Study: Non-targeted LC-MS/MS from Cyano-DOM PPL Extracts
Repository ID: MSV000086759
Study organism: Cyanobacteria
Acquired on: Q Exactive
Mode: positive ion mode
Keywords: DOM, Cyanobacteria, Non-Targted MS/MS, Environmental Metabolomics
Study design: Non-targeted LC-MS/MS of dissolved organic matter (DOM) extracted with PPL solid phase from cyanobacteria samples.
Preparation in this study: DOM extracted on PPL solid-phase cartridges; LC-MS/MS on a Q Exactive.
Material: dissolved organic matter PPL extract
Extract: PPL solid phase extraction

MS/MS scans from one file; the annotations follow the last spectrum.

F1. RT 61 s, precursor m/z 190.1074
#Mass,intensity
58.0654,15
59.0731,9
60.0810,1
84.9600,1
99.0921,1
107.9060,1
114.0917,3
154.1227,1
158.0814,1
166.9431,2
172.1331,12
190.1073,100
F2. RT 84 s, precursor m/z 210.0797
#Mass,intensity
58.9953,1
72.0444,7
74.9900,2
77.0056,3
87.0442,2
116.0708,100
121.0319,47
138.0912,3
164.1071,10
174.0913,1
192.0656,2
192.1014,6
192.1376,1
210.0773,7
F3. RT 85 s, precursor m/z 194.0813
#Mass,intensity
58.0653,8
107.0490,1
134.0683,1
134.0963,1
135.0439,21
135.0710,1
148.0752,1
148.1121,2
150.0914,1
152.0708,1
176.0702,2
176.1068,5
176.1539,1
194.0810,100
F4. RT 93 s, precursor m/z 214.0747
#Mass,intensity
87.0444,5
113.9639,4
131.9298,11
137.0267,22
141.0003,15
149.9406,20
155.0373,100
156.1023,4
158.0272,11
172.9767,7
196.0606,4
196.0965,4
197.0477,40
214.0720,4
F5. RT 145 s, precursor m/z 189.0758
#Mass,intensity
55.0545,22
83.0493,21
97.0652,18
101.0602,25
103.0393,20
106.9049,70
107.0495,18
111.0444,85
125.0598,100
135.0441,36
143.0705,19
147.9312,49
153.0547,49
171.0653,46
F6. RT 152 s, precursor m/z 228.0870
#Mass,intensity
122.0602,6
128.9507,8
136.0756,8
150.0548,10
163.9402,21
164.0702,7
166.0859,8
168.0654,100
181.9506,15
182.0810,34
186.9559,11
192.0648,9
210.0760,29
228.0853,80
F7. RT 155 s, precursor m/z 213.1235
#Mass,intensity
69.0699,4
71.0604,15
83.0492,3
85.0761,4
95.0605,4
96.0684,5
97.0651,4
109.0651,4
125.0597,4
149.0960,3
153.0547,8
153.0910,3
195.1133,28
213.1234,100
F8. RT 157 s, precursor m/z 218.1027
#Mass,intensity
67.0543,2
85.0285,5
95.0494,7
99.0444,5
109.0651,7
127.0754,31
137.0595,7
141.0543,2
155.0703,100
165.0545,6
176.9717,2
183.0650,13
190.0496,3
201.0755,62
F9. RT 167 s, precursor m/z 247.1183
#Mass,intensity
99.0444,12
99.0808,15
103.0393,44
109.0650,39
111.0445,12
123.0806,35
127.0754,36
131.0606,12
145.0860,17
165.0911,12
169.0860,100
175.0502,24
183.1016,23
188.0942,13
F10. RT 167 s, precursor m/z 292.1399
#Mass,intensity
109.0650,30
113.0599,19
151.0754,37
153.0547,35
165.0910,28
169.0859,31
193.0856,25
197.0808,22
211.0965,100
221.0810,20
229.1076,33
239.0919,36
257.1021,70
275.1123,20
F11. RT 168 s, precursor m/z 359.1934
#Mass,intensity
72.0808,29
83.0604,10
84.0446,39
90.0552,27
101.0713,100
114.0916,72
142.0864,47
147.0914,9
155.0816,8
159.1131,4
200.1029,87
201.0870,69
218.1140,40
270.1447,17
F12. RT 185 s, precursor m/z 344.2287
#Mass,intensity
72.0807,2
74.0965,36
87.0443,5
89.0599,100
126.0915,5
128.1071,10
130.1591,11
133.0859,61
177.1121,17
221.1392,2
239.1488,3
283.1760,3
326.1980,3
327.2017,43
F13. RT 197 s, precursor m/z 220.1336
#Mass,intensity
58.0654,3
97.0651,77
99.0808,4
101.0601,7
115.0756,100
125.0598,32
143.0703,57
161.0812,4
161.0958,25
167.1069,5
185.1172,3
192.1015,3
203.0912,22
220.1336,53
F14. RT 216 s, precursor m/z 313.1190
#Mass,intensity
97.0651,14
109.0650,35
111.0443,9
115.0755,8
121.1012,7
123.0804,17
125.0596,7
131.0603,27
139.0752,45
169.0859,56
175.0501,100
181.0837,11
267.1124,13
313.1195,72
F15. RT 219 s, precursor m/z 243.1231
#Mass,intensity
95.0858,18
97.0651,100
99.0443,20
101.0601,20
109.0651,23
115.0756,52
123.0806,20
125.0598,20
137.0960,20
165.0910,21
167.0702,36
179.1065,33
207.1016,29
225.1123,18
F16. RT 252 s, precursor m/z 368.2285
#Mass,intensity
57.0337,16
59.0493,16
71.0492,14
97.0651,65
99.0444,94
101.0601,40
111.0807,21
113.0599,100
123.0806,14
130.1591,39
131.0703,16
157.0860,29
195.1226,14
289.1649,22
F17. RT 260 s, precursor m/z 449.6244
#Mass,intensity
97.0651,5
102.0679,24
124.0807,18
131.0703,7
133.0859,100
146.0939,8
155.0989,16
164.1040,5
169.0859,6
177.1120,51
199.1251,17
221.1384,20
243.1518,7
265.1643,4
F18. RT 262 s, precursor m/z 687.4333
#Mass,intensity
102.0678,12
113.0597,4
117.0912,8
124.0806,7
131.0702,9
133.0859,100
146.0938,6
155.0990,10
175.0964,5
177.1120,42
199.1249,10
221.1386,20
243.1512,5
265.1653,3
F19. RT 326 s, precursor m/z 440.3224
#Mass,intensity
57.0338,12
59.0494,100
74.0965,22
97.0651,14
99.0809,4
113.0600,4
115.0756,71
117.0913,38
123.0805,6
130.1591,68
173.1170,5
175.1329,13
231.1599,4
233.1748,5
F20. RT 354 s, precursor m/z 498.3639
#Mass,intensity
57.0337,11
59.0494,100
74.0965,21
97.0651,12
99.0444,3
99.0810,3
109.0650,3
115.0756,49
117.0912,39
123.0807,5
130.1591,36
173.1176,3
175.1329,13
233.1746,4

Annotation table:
F1 (190.1074): Composition C8H16NO4+; not identified further. Likely class: Carboxylic acids and derivatives.
Fragment ions: 58.0654: C3H8N+; 60.0810: C3H10N+; 114.0917: C6H12NO+ loss of C2H4O3; 158.0814: C7H12NO3+ loss of CH4O; 190.1073: precursor
F2 (210.0797): Likely formula C7H15NO4S ([M+H]+, ion C7H16NO4S+).
Fragment ions: 72.0444: C3H6NO+; 116.0708: C5H10NO2+ loss of C2H6O2S; 121.0319: C4H9O2S+ loss of C3H7NO2; 210.0773: precursor
F3 (194.0813): Composition C10H12NO3+; not identified further. Estimated probability 0.99.
Fragment ions: 58.0653: C3H8N+; 107.0490: C7H7O+ loss of C3H5NO2; 135.0439: C8H7O2+ loss of C2H5NO; 148.0752: C9H10NO+ loss of CH2O2; 152.0708: C8H10NO2+ loss of C2H2O; 176.0702: C10H10NO2+ loss of H2O; 194.0810: precursor
Candidates for C10H11NO3 [M+H]+, with the chance of each: Phenylacetylglycine, O=C(O)CNC(=O)Cc1ccccc1, p=21%; something else, p=79%
F4 (214.0747): Likely formula C6H12O5S ([M+NH4]+, ion C6H16NO5S+).
Fragment ions: 87.0444: C4H7O2+; 137.0267: C4H9O3S+ loss of C2H7NO2; 155.0373: C4H11O4S+ loss of C2H5NO; 197.0477: C6H13O5S+ loss of NH3
F5 (189.0758): Composition C8H13O5+; not identified further.
Fragment ions: 55.0545: C4H7+; 83.0493: C5H7O+; 97.0652: C6H9O+ loss of C2H4O4; 101.0602: C5H9O2+ loss of C3H4O3; 103.0393: C4H7O3+ loss of C4H6O2; 107.0495: C7H7O+ loss of CH6O4; 111.0444: C6H7O2+ loss of C2H6O3; 125.0598: C7H9O2+ loss of CH2O2 + H2O; 135.0441: C8H7O2+ loss of 3 H2O; 143.0705: C7H11O3+ loss of CH2O2; 153.0547: C8H9O3+ loss of 2 H2O; 171.0653: C8H11O4+ loss of H2O
F6 (228.0870): No annotation.
F7 (213.1235): Best ion formula, uncertain: C10H17N2O3+. Estimated probability 0.65.
Fragment ions: 69.0699: C5H9+; 71.0604: C3H7N2+; 83.0492: C5H7O+; 85.0761: C4H9N2+; 95.0605: C5H7N2+; 97.0651: C6H9O+; 109.0651: C7H9O+; 125.0597: C7H9O2+ loss of C3H8N2O; 153.0547: C8H9O3+ loss of C2H8N2; 153.0910: C9H13O2+ loss of CH4N2O; 195.1133: C10H15N2O2+ loss of H2O; 213.1234: precursor
F8 (218.1027): Likely formula C9H12O5 ([M+NH4]+, ion C9H16NO5+). Estimated probability 0.98.
Fragment ions: 85.0285: C4H5O2+; 95.0494: C6H7O+; 99.0444: C5H7O2+; 109.0651: C7H9O+; 127.0754: C7H11O2+ loss of C2H5NO3; 137.0595: C8H9O2+ loss of CH7NO3; 155.0703: C8H11O3+ loss of CH5NO2; 165.0545: C9H9O3+ loss of 2 H2O + NH3; 183.0650: C9H11O4+ loss of H2O + NH3; 201.0755: C9H13O5+ loss of NH3
F9 (247.1183): Likely formula C11H18O6 ([M+H]+, ion C11H19O6+).
Fragment ions: 99.0444: C5H7O2+; 99.0808: C6H11O+; 103.0393: C4H7O3+; 109.0650: C7H9O+; 111.0445: C6H7O2+; 127.0754: C7H11O2+; 145.0860: C7H13O3+; 165.0911: C10H13O2+ loss of CH6O4; 169.0860: C9H13O3+ loss of C2H6O3; 183.1016: C10H15O3+ loss of CH2O2 + H2O
F10 (292.1399): Likely formula C12H18O7 ([M+NH4]+, ion C12H22NO7+). Estimated probability 0.96.
Fragment ions: 109.0650: C7H9O+; 113.0599: C6H9O2+; 151.0754: C9H11O2+; 153.0547: C8H9O3+; 165.0910: C10H13O2+; 169.0859: C9H13O3+; 193.0856: C11H13O3+ loss of CH9NO4; 197.0808: C10H13O4+ loss of C2H9NO3; 211.0965: C11H15O4+ loss of CH7NO3; 221.0810: C12H13O4+ loss of H9NO3; 229.1076: C11H17O5+ loss of CH5NO2; 239.0919: C12H15O5+ loss of 2 H2O + NH3; 257.1021: C12H17O6+ loss of H2O + NH3; 275.1123: C12H19O7+ loss of NH3
F11 (359.1934): Likely formula C15H26N4O6 ([M+H]+, ion C15H27N4O6+).
Fragment ions: 72.0808: C4H10N+; 83.0604: C4H7N2+; 84.0446: C4H6NO+; 90.0552: C3H8NO2+; 101.0713: C4H9N2O+; 114.0916: C6H12NO+; 142.0864: C7H12NO2+; 147.0914: C9H11N2+; 155.0816: C7H11N2O2+; 200.1029: C8H14N3O3+; 201.0870: C8H13N2O4+; 218.1140: C8H16N3O4+; 270.1447: C12H20N3O4+ loss of C3H7NO2
Candidates for C15H26N4O6 [M+H]+, with the chance of each: CC(=O)NC(C(=O)NC(CCC(N)=O)C(=O)NC(C)C(=O)O)C(C)C (in silico), p=13%; something else, p=87%
F12 (344.2287): Composition C14H34NO8+; not identified further. Estimated probability 1.00.
Fragment ions: 87.0443: C4H7O2+; 89.0599: C4H9O2+; 133.0859: C6H13O3+; 177.1121: C8H17O4+; 327.2017: C14H31O8+ loss of NH3
F13 (220.1336): Composition C13H18NO2+; not identified further.
Fragment ions: 97.0651: C6H9O+; 99.0808: C6H11O+; 101.0601: C5H9O2+; 115.0756: C6H11O2+; 125.0598: C7H9O2+ loss of C6H9N; 161.0958: C11H13O+ loss of C2H5NO; 167.1069: C10H15O2+ loss of C3H3N; 220.1336: precursor
F14 (313.1190): Likely formula C17H16N2O4 ([M+H]+, ion C17H17N2O4+).
Fragment ions: 97.0651: C6H9O+; 109.0650: C7H9O+; 111.0443: C6H7O2+; 115.0755: C6H11O2+; 121.1012: C9H13+; 125.0596: C7H9O2+; 131.0603: C8H7N2+; 139.0752: C8H11O2+; 169.0859: C9H13O3+; 175.0501: C9H7N2O2+; 267.1124: C16H15N2O2+ loss of CH2O2; 313.1195: precursor
F15 (243.1231): Composition C12H19O5+; not identified further. Estimated probability 0.99.
Fragment ions: 95.0858: C7H11+; 97.0651: C6H9O+; 99.0443: C5H7O2+; 101.0601: C5H9O2+; 109.0651: C7H9O+; 115.0756: C6H11O2+; 125.0598: C7H9O2+; 137.0960: C9H13O+; 165.0910: C10H13O2+ loss of C2H6O3; 167.0702: C9H11O3+ loss of C3H8O2; 179.1065: C11H15O2+ loss of CH2O2 + H2O; 207.1016: C12H15O3+ loss of 2 H2O; 225.1123: C12H17O4+ loss of H2O
F16 (368.2285): Composition C16H34NO8+; not identified further.
Fragment ions: 57.0337: C3H5O+; 59.0493: C3H7O+; 71.0492: C4H7O+; 97.0651: C6H9O+; 99.0444: C5H7O2+; 101.0601: C5H9O2+; 111.0807: C7H11O+; 113.0599: C6H9O2+; 131.0703: C6H11O3+; 157.0860: C8H13O3+; 195.1226: C8H19O5+; 289.1649: C14H25O6+ loss of C2H9NO2
F17 (449.6244): Not annotated.
F18 (687.4333): No annotation.
F19 (440.3224): Composition C21H46NO8+; not identified further. Estimated probability 1.00.
Fragment ions: 57.0338: C3H5O+; 59.0494: C3H7O+; 97.0651: C6H9O+; 115.0756: C6H11O2+; 117.0913: C6H13O2+; 173.1170: C9H17O3+; 175.1329: C9H19O3+; 231.1599: C12H23O4+; 233.1748: C12H25O4+
F20 (498.3639): Composition C24H52NO9+; not identified further.
Fragment ions: 57.0337: C3H5O+; 59.0494: C3H7O+; 97.0651: C6H9O+; 115.0756: C6H11O2+; 117.0912: C6H13O2+; 175.1329: C9H19O3+; 233.1746: C12H25O4+
